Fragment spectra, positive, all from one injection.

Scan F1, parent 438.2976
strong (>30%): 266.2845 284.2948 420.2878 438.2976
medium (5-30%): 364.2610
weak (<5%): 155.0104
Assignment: Fragment formulas: 284.2948 C18H38NO+, 266.2845 C18H36N+. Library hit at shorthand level: LPE O-16:1 | C21H44NO6P | [M+H]+. The chain is known only by its carbons and double bonds. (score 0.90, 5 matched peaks). Observed at 1341 s.

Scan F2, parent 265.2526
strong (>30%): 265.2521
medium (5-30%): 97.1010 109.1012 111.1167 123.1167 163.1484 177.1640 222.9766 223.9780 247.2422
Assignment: Peaks explained: 247.2422 C18H31+, 123.1167 C9H15+, 97.1010 C7H13+. The ion is C18H33O+. Confidence 1.00. Observed at 1400 s.

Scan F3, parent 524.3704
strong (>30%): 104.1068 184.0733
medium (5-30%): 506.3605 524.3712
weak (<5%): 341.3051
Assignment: Fragments: 506.3605 C26H53NO6P+, 184.0733 C5H15NO4P+, 104.1068 C5H14NO+. lysophosphatidylcholine; LPC 18:0; C26H54NO7P; [M+H]+. Observed at 1415 s.

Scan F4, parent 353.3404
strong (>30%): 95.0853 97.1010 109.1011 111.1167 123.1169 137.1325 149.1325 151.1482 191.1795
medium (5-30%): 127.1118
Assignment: Fragment formulas: 151.1482 C11H19+, 137.1325 C10H17+, 123.1169 C9H15+, 111.1167 C8H15+, 109.1011 C8H13+, 97.1010 C7H13+. Likely formula C23H44O2 ([M+H]+, ion C23H45O2+). Confidence 0.93. Observed at 1417 s.

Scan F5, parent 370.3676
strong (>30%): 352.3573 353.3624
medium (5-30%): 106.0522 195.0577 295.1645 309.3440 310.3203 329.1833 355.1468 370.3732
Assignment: The ion is C23H48NO2+. Confidence 0.92. Observed at 1448 s.

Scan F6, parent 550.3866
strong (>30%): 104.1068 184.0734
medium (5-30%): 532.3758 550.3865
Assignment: Fragment formulas: 184.0734 C5H15NO4P+, 104.1068 C5H14NO+. LPC 20:1, C28H56NO7P, [M+H]+; lysophosphatidylcholine by its class-specific fragments. Observed at 1450 s.

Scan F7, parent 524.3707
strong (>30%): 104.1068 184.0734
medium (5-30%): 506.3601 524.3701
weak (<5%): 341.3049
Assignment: Assigned ions: 506.3601 C26H53NO6P+, 184.0734 C5H15NO4P+, 104.1068 C5H14NO+. lysophosphatidylcholine; LPC 18:0; C26H54NO7P; [M+H]+. Observed at 1478 s.

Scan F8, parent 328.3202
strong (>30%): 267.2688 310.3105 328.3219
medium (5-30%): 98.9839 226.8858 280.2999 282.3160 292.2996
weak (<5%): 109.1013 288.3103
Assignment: Fragments: 310.3105 C20H40NO+, 282.3160 C19H40N+, 267.2688 C18H35O+. The ion is C20H42NO2+. Confidence 0.98. Observed at 1489 s.
Possible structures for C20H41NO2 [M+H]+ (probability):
- N,N-Dimethylsphingosine, CCCCCCCCCCCCCC=CC(O)C(CO)N(C)C: 13%
- 6-(tetradecylamino)hexanoic acid, CCCCCCCCCCCCCCNCCCCCC(=O)O: 5%
- NAE 18:0, CCCCCCCCCCCCCCCCCC(=O)NCCO: 3%
- none of these: 79%

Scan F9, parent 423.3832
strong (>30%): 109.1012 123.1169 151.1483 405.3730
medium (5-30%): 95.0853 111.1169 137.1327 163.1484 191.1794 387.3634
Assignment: Fragment formulas: 405.3730 C27H49O2+, 109.1012 C8H13+. The ion is C27H51O3+. Confidence 0.93. Observed at 1511 s.

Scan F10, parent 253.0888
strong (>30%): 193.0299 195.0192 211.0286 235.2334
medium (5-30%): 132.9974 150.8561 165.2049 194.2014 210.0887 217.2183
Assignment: No confident match or formula. Observed at 1517 s.

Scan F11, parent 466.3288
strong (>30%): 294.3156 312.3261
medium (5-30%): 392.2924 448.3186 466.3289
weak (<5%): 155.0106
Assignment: Main product ions: 448.3186 C23H47NO5P+, 392.2924 C20H43NO4P+, 312.3261 C20H42NO+, 294.3156 C20H40N+. Likely formula C23H48NO6P ([M+H]+, ion C23H49NO6P+). Likely class: Glycerophospholipids. Confidence 0.98. Observed at 1619 s.

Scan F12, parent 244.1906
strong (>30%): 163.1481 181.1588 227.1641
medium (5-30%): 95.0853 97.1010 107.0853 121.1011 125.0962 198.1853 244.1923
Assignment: The ion is C13H26NO3+. Confidence 1.00. Observed at 1667 s.

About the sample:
Source: Homo sapiens
Acquired on: LTQ Orbitrap Velos
Time: 0 hours
Treatment: MERS-CoV delta4b mutant infection
Material: Calu-3 2B4 cells
Method: lipidomics, positive mode
Dataset: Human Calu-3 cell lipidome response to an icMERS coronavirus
